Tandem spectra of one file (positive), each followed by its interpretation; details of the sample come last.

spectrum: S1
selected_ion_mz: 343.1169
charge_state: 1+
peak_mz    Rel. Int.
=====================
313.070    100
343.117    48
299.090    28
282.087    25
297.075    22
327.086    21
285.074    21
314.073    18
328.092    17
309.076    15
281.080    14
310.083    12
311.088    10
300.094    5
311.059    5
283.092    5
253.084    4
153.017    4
Putatively Scutellarein tetramethyl ether (C19H18O6, [M+H]+): c1cc(OC)ccc1-c1cc(=O)c2c(OC)c(OC)c(OC)cc2o1. It comes off at 5.8 min.
Peak assignments: 343.117 C19H19O6+ precursor | 327.086 C18H15O6+ (CH4 lost) | 313.070 C17H13O6+ (C2H6 lost) | 311.088 C18H15O5+ (CH4O lost) | 309.076 C18H13O5+ (CH6O lost) | 299.090 C17H15O5+ (C2H4O lost) | 297.075 C17H13O5+ (C2H6O lost) | 285.074 C16H13O5+ (C3H6O lost) | 281.080 C17H13O4+ (C2H6O2 lost) | 253.084 C16H13O3+ (C3H6O3 lost) | 153.017 C7H5O4+

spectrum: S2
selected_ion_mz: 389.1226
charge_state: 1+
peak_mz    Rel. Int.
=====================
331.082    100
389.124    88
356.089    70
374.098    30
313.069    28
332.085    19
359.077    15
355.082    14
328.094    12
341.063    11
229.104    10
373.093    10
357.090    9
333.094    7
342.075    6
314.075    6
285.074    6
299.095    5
Formula C20H20O8, ion [M+H]+. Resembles Artemetin (c1(OC)c(OC)cc2oc(-c3ccc(OC)c(OC)c3)c(OC)c(=O)c2c1O) but not peak for peak; possibly an isomer. It comes off at 5.9 min.
Peak assignments: 389.124 C20H21O8+ precursor | 355.082 C19H15O7+ (CH6O lost) | 341.063 C18H13O7+ (C2H8O lost) | 331.082 C17H15O7+ (C3H6O lost) | 313.069 C17H13O6+ (C3H8O2 lost) | 285.074 C16H13O5+

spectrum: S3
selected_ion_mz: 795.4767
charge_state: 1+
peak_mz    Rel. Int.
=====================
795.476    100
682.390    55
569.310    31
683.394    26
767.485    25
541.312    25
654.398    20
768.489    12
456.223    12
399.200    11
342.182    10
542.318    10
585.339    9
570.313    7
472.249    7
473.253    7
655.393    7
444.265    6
C41H63N8O8+; most likely C41H62N8O8 as [M+H]+. No structure assigned. Class: Carboxylic acids and derivatives. Estimated probability 0.99. It comes off at 6.1 min.
Candidates for C41H62N8O8 [M+H]+, with the chance of each: CC(C)CC1N=C(O)C(CC(C)C)N=C(O)C(CC(C)C)N=C(O)CN=C(O)CN=C(O)C(Cc2ccccc2)N=C(O)C2CCCN2C(=O)C2CCCN2C1=O, p=20% | CCC(C)C1N=C(O)C(CC(C)C)N=C(O)C(CC(C)C)N=C(O)CN=C(O)CN=C(O)C(Cc2ccccc2)N=C(O)C2CCCN2C(=O)C2CCCN2C1=O (in silico), p=5% | CCC(C)C1N=C(O)C(CC(C)C)N=C(O)CN=C(O)CN=C(O)C(Cc2ccccc2)N=C(O)C2CCCN2C(=O)C2CCCN2C(=O)C(CC(C)C)N=C1O (in silico), p=5% | CCC(C)C1N=C(O)CN=C(O)CN=C(O)C(Cc2ccccc2)N=C(O)C2CCCN2C(=O)C2CCCN2C(=O)C(CC(C)C)N=C(O)C(CC(C)C)N=C1O (in silico), p=3% | something else, p=67%

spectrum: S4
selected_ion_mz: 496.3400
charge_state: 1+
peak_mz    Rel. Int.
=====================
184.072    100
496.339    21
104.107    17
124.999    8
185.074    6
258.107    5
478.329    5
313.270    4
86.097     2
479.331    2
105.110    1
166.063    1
[M+H]+ of LPC 16:0, C24H50NO7P (rule-based lipid annotation). The spectrum gives chain length, not branching or attachment site. It comes off at 7.0 min.
Peak assignments: 496.339 C24H51NO7P+ precursor | 478.329 C24H49NO6P+ (H2O lost) | 258.107 C8H21NO6P+ | 184.072 C5H15NO4P+ | 124.999 C2H6O4P+ | 104.107 C5H14NO+

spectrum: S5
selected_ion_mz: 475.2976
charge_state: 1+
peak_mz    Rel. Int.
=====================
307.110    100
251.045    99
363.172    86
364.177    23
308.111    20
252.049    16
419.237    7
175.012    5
C28H44O4P+; most likely C28H43O4P as [M+H]+. No structure assigned. Class: Organic phosphoric acids and derivatives. Estimated probability 0.90. It comes off at 8.2 min.
Candidates for C28H43O4P [M+H]+, with the chance of each: bis(2,4-ditert-butylphenyl) hydrogen phosphate, CC(C)(C)c1ccc(OP(=O)(O)Oc2ccc(C(C)(C)C)cc2C(C)(C)C)c(C(C)(C)C)c1, p=30% | bis(2,6-ditert-butylphenyl) hydrogen phosphate, CC(C)(C)c1cccc(C(C)(C)C)c1OP(=O)(O)Oc1c(C(C)(C)C)cccc1C(C)(C)C, p=7% | CC(C)(C)CC(C)(C)c1ccc(OP(=O)(O)Oc2ccc(C(C)(C)CC(C)(C)C)cc2)cc1, p=4% | bis(3,5-ditert-butylphenyl) hydrogen phosphate, CC(C)(C)c1cc(OP(=O)(O)Oc2cc(C(C)(C)C)cc(C(C)(C)C)c2)cc(C(C)(C)C)c1, p=3% | something else, p=56%
Peak assignments: 363.172 C20H28O4P+ | 307.110 C16H20O4P+

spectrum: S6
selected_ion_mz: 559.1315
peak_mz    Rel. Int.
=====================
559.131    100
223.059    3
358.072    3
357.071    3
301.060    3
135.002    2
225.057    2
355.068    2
Not annotated. It comes off at 9.0 min.

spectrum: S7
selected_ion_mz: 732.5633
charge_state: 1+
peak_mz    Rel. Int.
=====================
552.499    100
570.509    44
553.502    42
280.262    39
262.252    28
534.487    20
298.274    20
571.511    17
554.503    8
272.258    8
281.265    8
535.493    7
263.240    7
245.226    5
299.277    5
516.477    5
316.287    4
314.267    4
C40H78NO10+; most likely C40H77NO10 as [M+H]+. No structure assigned. Estimated probability 0.99. It comes off at 9.6 min.
Peak assignments: 570.509 C34H68NO5+ | 552.499 C34H66NO4+ | 534.487 C34H64NO3+ | 298.274 C18H36NO2+ | 280.262 C18H34NO+ | 272.258 C16H34NO2+ | 262.252 C18H32N+ | 245.226 C18H29+

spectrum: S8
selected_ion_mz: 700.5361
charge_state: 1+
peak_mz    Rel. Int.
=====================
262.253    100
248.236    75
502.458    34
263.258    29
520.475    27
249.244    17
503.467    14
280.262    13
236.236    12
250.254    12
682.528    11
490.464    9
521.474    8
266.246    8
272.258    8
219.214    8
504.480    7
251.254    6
Lipid HexCer 33:2;O3 (C39H73NO9, [M+H]+); chains and positions are not fixed. Estimated probability 0.95. It comes off at 9.7 min.
Peak assignments: 502.458 C33H60NO2+ | 280.262 C18H34NO+ | 272.258 C16H34NO2+ | 266.246 C17H32NO+ | 262.253 C18H32N+ | 248.236 C17H30N+ | 236.236 C16H30N+

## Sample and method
Source given for the study: food metagenome
MS platform: maXis
Preparation in this study: Food samples extracted and analysed by untargeted LC-MS/MS on a Bruker maXis qTOF; injection volume and dilution vary between runs.
Run details: material: Orange_raw
Dataset: Qemistree Food data set with inputs
Accession: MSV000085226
